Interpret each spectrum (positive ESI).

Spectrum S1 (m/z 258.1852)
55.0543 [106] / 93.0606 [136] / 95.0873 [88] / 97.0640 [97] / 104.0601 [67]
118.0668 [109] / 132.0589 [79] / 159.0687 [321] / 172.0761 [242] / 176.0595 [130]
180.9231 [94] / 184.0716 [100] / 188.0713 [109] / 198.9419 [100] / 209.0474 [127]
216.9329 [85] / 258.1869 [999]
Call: Unassigned. RT 852 s.

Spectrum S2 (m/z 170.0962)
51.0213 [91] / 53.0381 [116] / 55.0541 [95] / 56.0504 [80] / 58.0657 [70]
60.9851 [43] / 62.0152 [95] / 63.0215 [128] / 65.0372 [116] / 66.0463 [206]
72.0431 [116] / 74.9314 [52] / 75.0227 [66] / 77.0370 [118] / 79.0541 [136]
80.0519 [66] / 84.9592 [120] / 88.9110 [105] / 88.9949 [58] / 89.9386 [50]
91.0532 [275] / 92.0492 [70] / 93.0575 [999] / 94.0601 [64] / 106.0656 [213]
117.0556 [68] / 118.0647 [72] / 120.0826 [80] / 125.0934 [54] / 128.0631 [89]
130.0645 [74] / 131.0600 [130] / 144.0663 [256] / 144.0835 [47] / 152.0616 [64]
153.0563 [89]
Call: Composition C12H12N+; not identified further. (p = 0.99). RT 871 s.
Fragment ions: m/z 130.0645 C9H8N+ (C3H4 lost) | m/z 118.0647 C8H8N+ (C4H4 lost) | m/z 106.0656 C7H8N+ (C5H4 lost) | m/z 93.0575 C6H7N+• | m/z 92.0492 C6H6N+ (C6H6 lost) | m/z 79.0541 C6H7+ (C6H5N lost) | m/z 56.0504 C3H6N+ (C9H6 lost) | m/z 55.0541 C4H7+ (C8H5N lost) | m/z 53.0381 C4H5+ (C8H7N lost)

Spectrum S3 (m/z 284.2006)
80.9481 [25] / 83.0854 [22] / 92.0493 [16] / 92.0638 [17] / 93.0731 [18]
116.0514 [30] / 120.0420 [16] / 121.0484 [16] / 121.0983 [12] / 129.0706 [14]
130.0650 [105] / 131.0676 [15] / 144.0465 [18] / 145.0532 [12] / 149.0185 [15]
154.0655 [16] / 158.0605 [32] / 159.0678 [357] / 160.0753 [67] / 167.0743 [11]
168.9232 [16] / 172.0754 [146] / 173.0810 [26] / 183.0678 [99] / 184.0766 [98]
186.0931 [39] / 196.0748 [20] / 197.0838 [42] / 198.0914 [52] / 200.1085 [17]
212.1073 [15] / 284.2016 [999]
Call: Ion C19H26NO+, likely [M+H]+ of C19H25NO; structure open. Class: Quinolines and derivatives. (p = 0.96). RT 892 s.
Fragment ions: m/z 284.2016 C19H26NO+ (precursor) | m/z 212.1073 C14H14NO+ (C5H12 lost) | m/z 198.0914 C13H12NO+ (C6H14 lost) | m/z 184.0766 C12H10NO+ (C7H16 lost) | m/z 172.0754 C11H10NO+ (C8H16 lost) | m/z 160.0753 C10H10NO+ (C9H16 lost) | m/z 159.0678 C10H9NO+• | m/z 158.0605 C10H8NO+ (C9H18 lost) | m/z 154.0655 C11H8N+ (C8H18O lost) | m/z 130.0650 C9H8N+ (C10H18O lost) | m/z 92.0493 C6H6N+ (C13H20O lost) | m/z 83.0854 C6H11+

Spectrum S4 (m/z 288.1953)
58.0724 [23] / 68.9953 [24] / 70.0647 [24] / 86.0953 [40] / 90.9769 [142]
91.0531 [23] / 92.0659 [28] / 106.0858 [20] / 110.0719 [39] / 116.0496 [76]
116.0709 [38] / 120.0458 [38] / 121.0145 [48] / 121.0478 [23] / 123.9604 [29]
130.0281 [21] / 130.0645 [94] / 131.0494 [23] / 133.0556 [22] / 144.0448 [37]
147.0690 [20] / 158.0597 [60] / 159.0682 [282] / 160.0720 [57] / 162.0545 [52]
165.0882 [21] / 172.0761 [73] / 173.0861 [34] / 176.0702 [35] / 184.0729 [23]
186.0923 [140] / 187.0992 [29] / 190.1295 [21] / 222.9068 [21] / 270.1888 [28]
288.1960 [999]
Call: Composition C18H26NO2+; not identified further. (p = 0.98). RT 896 s.
Fragment ions: m/z 288.1960 C18H26NO2+ (precursor) | m/z 187.0992 C12H13NO+• | m/z 186.0923 C12H12NO+ (C6H14O lost) | m/z 176.0702 C10H10NO2+ (C8H16 lost) | m/z 172.0761 C11H10NO+ (C7H16O lost) | m/z 162.0545 C9H8NO2+ (C9H18 lost) | m/z 159.0682 C10H9NO+• | m/z 158.0597 C10H8NO+ (C8H18O lost) | m/z 144.0448 C9H6NO+ (C9H20O lost) | m/z 131.0494 C9H7O+ (C9H19NO lost) | m/z 130.0645 C9H8N+ (C9H18O2 lost) | m/z 116.0709 C5H10NO2+ (C13H16 lost) | m/z 116.0496 C8H6N+ (C10H20O2 lost) | m/z 106.0858 C4H12NO2+ (C14H14 lost) | m/z 70.0647 C4H8N+

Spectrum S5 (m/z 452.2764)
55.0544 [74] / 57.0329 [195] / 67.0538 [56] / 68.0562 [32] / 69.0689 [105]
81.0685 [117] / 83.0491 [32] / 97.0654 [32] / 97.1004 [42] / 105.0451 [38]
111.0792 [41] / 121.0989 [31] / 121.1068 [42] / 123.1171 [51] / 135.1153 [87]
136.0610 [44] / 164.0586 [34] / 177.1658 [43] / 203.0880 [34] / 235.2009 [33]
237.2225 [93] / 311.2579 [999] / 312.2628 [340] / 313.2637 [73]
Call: lysophosphatidylethanolamine; LPE 16:1; C21H42NO7P; [M+H]+. RT 904 s.
Fragment ions: m/z 311.2579 C19H35O3+ (C2H8NO4P lost) | m/z 237.2225 C16H29O+ | m/z 136.0610 C4H10NO4+ | m/z 123.1171 C9H15+ | m/z 97.1004 C7H13+ | m/z 67.0538 C5H7+ | m/z 57.0329 C3H5O+ | m/z 55.0544 C4H7+

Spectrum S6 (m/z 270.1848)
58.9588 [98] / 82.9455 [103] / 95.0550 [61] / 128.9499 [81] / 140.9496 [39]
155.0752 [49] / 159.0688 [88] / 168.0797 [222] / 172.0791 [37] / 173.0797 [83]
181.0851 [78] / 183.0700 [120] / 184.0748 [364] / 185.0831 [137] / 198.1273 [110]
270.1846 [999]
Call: No confident match or formula. RT 920 s.

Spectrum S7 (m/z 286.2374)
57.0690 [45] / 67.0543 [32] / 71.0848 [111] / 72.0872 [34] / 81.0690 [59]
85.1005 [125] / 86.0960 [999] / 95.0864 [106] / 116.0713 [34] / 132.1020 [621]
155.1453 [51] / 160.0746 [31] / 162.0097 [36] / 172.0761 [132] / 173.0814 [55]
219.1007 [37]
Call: Ion C16H32NO3+, likely [M+H]+ of C16H31NO3; structure open. (p = 0.97). RT 922 s.
Candidates for C16H31NO3 [M+H]+, with the chance of each: 30% Leu-C10:0, CCCCCCCCCC(=O)NC(CC(C)C)C(=O)O | 70% not listed
Fragment ions: m/z 132.1020 C6H14NO2+ (C10H18O lost) | m/z 95.0864 C7H11+ (C9H21NO3 lost) | m/z 86.0960 C5H12N+ | m/z 85.1005 C6H13+ | m/z 81.0690 C6H9+ | m/z 71.0848 C5H11+ | m/z 57.0690 C4H9+

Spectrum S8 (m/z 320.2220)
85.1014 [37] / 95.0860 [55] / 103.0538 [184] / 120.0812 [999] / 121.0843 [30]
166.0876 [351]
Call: C19H29NO3, seen as [M+H]+. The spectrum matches Phe-C10:0, C(Cc1ccccc1)(NC(=O)CCCCCCCCC)C(=O)O (MSI level 2). RT 926 s.
Fragment ions: m/z 120.0812 C8H10N+ phenylalanine immonium | m/z 103.0538 C8H7+ | m/z 95.0860 C7H11+ | m/z 85.1014 C6H13+

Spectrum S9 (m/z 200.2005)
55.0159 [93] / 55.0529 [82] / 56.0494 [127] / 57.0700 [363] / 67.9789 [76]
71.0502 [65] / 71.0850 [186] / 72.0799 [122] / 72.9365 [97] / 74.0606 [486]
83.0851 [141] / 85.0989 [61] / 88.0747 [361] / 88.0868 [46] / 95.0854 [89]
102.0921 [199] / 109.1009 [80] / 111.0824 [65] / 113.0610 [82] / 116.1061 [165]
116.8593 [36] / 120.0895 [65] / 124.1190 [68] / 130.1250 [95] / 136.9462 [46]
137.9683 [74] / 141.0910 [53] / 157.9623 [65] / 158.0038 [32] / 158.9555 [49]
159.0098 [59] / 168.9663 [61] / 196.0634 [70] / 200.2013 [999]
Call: Ion C12H26NO+, likely [M+H]+ of C12H25NO; structure open. (p = 0.91). RT 930 s.
Candidates for C12H25NO [M+H]+, with the chance of each: 46% Dodecanamide, CCCCCCCCCCCC(N)=O | 54% not listed
Fragment ions: m/z 200.2013 C12H26NO+ (precursor) | m/z 116.1061 C6H14NO+ (C6H12 lost) | m/z 109.1009 C8H13+ (C4H13NO lost) | m/z 102.0921 C5H12NO+ (C7H14 lost) | m/z 95.0854 C7H11+ (C5H15NO lost) | m/z 83.0851 C6H11+ (C6H15NO lost) | m/z 74.0606 C3H8NO+ (C9H18 lost) | m/z 72.0799 C4H10N+ (C8H16O lost) | m/z 71.0850 C5H11+ (C7H15NO lost) | m/z 71.0502 C4H7O+ (C8H19N lost) | m/z 57.0700 C4H9+ (C8H17NO lost) | m/z 56.0494 C3H6N+ (C9H20O lost)

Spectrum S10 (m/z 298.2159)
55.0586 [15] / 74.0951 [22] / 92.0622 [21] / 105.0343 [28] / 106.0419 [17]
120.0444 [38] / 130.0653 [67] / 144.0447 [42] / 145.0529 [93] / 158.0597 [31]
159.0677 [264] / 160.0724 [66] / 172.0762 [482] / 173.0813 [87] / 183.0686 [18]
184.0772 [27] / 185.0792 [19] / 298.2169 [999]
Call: Ion C20H28NO+, likely [M+H]+ of C20H27NO; structure open. Class: Quinolines and derivatives. (p = 0.97). RT 934 s.
Candidates for C20H27NO [M+H]+, with the chance of each: 22% 2-[(Z)-undec-4-enyl]-1H-quinolin-4-one, CCCCCCC=CCCCc1cc(=O)c2ccccc2[nH]1 | 78% not listed
Fragment ions: m/z 298.2169 C20H28NO+ (precursor) | m/z 172.0762 C11H10NO+ (C9H18 lost) | m/z 159.0677 C10H9NO+• | m/z 158.0597 C10H8NO+ (C10H20 lost) | m/z 145.0529 C9H7NO+• | m/z 144.0447 C9H6NO+ (C11H22 lost) | m/z 130.0653 C9H8N+ (C11H20O lost) | m/z 120.0444 C7H6NO+ (C13H22 lost) | m/z 105.0343 C7H5O+ (C13H23N lost)

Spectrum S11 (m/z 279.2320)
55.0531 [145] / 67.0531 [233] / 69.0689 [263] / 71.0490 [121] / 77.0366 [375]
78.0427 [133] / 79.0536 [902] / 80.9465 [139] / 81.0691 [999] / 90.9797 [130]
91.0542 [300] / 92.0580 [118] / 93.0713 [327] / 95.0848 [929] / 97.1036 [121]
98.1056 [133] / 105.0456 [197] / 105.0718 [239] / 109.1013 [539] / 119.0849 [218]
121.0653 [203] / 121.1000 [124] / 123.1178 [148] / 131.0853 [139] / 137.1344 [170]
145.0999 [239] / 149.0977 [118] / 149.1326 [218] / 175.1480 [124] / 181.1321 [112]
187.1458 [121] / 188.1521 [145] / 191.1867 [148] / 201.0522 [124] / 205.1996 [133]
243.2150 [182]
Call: Composition C18H31O2+; not identified further. (p = 1.00). RT 956 s.
Fragment ions: m/z 175.1480 C13H19+ (C5H12O2 lost) | m/z 149.1326 C11H17+ (C7H14O2 lost) | m/z 131.0853 C10H11+ (C8H20O2 lost) | m/z 123.1178 C9H15+ (C9H16O2 lost) | m/z 121.0653 C8H9O+ (C10H22O lost) | m/z 119.0849 C9H11+ (C9H20O2 lost) | m/z 109.1013 C8H13+ (C10H18O2 lost) | m/z 95.0848 C7H11+ (C11H20O2 lost) | m/z 91.0542 C7H7+ (C11H24O2 lost) | m/z 81.0691 C6H9+ (C12H22O2 lost) | m/z 79.0536 C6H7+ | m/z 71.0490 C4H7O+

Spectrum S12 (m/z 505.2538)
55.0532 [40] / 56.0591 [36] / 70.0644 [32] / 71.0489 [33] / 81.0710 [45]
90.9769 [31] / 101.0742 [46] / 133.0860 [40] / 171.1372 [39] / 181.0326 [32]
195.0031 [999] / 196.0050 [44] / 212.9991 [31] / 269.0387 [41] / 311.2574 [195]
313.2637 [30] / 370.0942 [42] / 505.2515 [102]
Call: [M+Na]+ of LPG 16:1, C22H43O9P. (p = 0.91). RT 969 s.
Fragment ions: m/z 505.2515 C22H43NaO9P+ (precursor) | m/z 195.0031 C3H9NaO6P+

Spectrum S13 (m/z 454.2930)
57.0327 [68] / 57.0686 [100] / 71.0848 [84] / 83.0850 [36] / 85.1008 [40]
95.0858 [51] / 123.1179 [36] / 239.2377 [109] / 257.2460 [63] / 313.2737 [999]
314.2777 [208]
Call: Level 3: LPE 16:0 | C21H44NO7P | [M+H]+. The spectrum gives chain length, not branching or attachment site. RT 980 s.
Fragment ions: m/z 313.2737 C19H37O3+ (C2H8NO4P lost) | m/z 239.2377 C16H31O+ | m/z 95.0858 C7H11+ | m/z 85.1008 C6H13+ | m/z 71.0848 C5H11+ | m/z 57.0327 C3H5O+

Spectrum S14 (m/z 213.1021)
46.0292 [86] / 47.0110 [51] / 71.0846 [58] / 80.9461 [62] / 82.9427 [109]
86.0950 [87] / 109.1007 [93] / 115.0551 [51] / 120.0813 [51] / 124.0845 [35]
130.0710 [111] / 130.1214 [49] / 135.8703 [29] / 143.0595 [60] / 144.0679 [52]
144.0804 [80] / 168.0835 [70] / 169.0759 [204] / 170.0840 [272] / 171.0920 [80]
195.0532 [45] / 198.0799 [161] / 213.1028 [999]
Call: Ion C13H13N2O+, likely [M+H]+ of C13H12N2O; structure open. (p = 0.91). RT 1021 s.
Candidates for C13H12N2O [M+H]+, with the chance of each: 43% Harmine, COc1ccc2c(c1)[nH]c1c(C)nccc12 | 9% 6-Methoxyharman, COc1ccc2[nH]c3c(C)nccc3c2c1 | 4% 7-methoxy-1-methyl-2H-pyrido[3,4-b]indole, COc1ccc2c3cc[nH]c(C)c-3nc2c1 | 44% not listed
Fragment ions: m/z 213.1028 C13H13N2O+ (precursor) | m/z 198.0799 C12H10N2O+• | m/z 171.0920 C11H11N2+ (C2H2O lost) | m/z 170.0840 C11H10N2+• | m/z 169.0759 C11H9N2+ (C2H4O lost) | m/z 144.0804 C10H10N+ (C3H3NO lost) | m/z 144.0679 C9H8N2+• | m/z 120.0813 C8H10N+ (C5H3NO lost) | m/z 115.0551 C9H7+ (C4H6N2O lost) | m/z 46.0292 CH4NO+ (C12H9N lost)

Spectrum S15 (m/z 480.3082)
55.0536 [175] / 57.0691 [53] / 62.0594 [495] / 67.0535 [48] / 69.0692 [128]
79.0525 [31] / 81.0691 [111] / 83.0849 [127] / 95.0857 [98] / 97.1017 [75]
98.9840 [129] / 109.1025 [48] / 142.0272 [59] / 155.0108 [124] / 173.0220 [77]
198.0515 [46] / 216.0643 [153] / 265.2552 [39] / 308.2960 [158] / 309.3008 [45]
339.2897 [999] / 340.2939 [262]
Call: Fragments are those of a lysophosphatidylethanolamine. Mass fits LPE 18:1, C23H46NO7P, as [M+H]+. RT 1024 s.
Fragment ions: m/z 339.2897 C21H39O3+ (C2H8NO4P lost) | m/z 308.2960 C20H38NO+ (C3H9O6P lost) | m/z 216.0643 C5H15NO6P+ | m/z 173.0220 C3H10O6P+ | m/z 155.0108 C3H8O5P+ | m/z 142.0272 C2H9NO4P+ | m/z 98.9840 H4O4P+ | m/z 97.1017 C7H13+ | m/z 95.0857 C7H11+ | m/z 83.0849 C6H11+ | m/z 81.0691 C6H9+ | m/z 69.0692 C5H9+ | m/z 67.0535 C5H7+ | m/z 62.0594 C2H8NO+ | m/z 57.0691 C4H9+ | m/z 55.0536 C4H7+

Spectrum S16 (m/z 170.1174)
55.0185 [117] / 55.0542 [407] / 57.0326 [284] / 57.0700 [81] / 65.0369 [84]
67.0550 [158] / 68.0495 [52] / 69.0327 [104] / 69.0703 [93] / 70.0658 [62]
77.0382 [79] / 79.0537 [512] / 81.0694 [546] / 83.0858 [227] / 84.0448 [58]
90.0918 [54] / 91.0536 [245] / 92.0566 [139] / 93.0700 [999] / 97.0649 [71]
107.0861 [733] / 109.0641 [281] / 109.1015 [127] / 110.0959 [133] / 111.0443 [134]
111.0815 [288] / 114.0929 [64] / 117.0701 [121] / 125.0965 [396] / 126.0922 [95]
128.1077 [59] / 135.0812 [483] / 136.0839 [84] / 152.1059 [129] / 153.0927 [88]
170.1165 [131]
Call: Composition C9H16NO2+; not identified further. (p = 1.00). RT 1054 s.
Fragment ions: m/z 170.1165 C9H16NO2+ (precursor) | m/z 135.0812 C9H11O+ (H2O + NH3 lost) | m/z 128.1077 C7H14NO+ (C2H2O lost) | m/z 126.0922 C7H12NO+ (C2H4O lost) | m/z 125.0965 C8H13O+ (CH3NO lost) | m/z 117.0701 C9H9+ (2 H2O + NH3 lost) | m/z 111.0815 C7H11O+ (C2H5NO lost) | m/z 111.0443 C6H7O2+ (C3H9N lost) | m/z 110.0959 C7H12N+ (C2H4O2 lost) | m/z 109.1015 C8H13+ (CH3NO2 lost) | m/z 109.0641 C7H9O+ (C2H7NO lost) | m/z 107.0861 C8H11+ (CH5NO2 lost) | m/z 97.0649 C6H9O+ (C3H7NO lost) | m/z 93.0700 C7H9+ (C2H7NO2 lost) | m/z 91.0536 C7H7+ (C2H9NO2 lost) | m/z 90.0918 C4H12NO+ (C5H4O lost) | m/z 84.0448 C4H6NO+ (C5H10O lost) | m/z 83.0858 C6H11+ (C3H5NO2 lost) | m/z 81.0694 C6H9+ (C3H7NO2 lost) | m/z 79.0537 C6H7+ (C3H9NO2 lost) | m/z 77.0382 C6H5+ (C3H11NO2 lost) | m/z 70.0658 C4H8N+ (C5H8O2 lost) | m/z 69.0703 C5H9+ (C4H7NO2 lost) | m/z 69.0327 C4H5O+ (C5H11NO lost) | m/z 68.0495 C4H6N+ (C5H10O2 lost) | m/z 67.0550 C5H7+ (C4H9NO2 lost) | m/z 57.0700 C4H9+ (C5H7NO2 lost) | m/z 57.0326 C3H5O+ (C6H11NO lost) | m/z 55.0542 C4H7+ (C5H9NO2 lost) | m/z 55.0185 C3H3O+ (C6H13NO lost)

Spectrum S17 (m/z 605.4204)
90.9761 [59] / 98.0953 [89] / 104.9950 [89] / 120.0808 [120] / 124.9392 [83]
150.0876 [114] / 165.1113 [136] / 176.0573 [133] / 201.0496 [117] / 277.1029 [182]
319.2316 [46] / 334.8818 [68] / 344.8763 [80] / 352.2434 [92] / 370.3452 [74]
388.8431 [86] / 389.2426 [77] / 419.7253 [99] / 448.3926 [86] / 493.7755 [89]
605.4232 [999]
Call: No confident match or formula. RT 1060 s.

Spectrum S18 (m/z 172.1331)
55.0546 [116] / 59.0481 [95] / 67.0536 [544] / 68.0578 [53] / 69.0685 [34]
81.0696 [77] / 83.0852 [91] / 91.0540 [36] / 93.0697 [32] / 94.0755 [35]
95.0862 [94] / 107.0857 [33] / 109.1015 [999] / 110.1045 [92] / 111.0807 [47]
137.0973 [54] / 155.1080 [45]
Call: Composition C9H18NO2+; not identified further. (p = 1.00). RT 1070 s.
Fragment ions: m/z 137.0973 C9H13O+ (H2O + NH3 lost) | m/z 111.0807 C7H11O+ (C2H7NO lost) | m/z 109.1015 C8H13+ (CH5NO2 lost) | m/z 95.0862 C7H11+ (C2H7NO2 lost) | m/z 83.0852 C6H11+ (C3H7NO2 lost) | m/z 81.0696 C6H9+ (C3H9NO2 lost) | m/z 67.0536 C5H7+ (C4H11NO2 lost) | m/z 55.0546 C4H7+ (C5H11NO2 lost)

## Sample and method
Organism or sample type: Pseudomonas aeruginosa
Mass spectrometer: timsTOF Pro
Extract: methanol
Material: bacterial cell pellet
Strain: isolate F2165
Medium: LB medium
Method: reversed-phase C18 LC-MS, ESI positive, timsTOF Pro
Time: grown to OD600 about 2
Title: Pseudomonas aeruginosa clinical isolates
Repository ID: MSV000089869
